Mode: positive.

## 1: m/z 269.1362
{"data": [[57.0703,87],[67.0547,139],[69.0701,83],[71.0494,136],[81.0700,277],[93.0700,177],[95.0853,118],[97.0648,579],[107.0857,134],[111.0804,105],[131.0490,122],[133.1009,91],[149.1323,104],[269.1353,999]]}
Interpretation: The ion is C12H22NaO5+. This ion alone may not settle the call. Confidence 0.93. It comes off at 4.0 min.
Assigned peaks: 57.0703 = C4H9+ | 67.0547 = C5H7+ | 69.0701 = C5H9+ | 71.0494 = C4H7O+ | 81.0700 = C6H9+ | 93.0700 = C7H9+ | 95.0853 = C7H11+ | 97.0648 = C6H9O+ | 107.0857 = C8H11+ | 111.0804 = C7H11O+ | 131.0490 = C9H7O+ | 149.1323 = C11H17+ | 269.1353 = C12H22NaO5+ precursor

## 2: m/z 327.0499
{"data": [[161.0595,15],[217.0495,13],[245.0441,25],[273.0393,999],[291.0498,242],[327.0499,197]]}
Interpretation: The ion is C17H11O7+. This ion alone may not settle the call. Confidence 0.97. It comes off at 4.0 min.
Assigned peaks: 273.0393 = C14H9O6+ | 327.0499 = C17H11O7+ precursor

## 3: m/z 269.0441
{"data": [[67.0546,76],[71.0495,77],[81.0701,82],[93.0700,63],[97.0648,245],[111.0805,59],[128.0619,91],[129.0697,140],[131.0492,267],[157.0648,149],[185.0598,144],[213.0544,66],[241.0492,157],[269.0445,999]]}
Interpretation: Precursor ion composition C15H9O5+; no structure assigned. It comes off at 4.0 min.
Assigned peaks: 185.0598 = C12H9O2+ | 213.0544 = C13H9O3+ | 241.0492 = C14H9O4+ | 269.0445 = C15H9O5+ precursor

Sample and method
Source given for the study: environmental samples
Acquired on: Q Exactive
Study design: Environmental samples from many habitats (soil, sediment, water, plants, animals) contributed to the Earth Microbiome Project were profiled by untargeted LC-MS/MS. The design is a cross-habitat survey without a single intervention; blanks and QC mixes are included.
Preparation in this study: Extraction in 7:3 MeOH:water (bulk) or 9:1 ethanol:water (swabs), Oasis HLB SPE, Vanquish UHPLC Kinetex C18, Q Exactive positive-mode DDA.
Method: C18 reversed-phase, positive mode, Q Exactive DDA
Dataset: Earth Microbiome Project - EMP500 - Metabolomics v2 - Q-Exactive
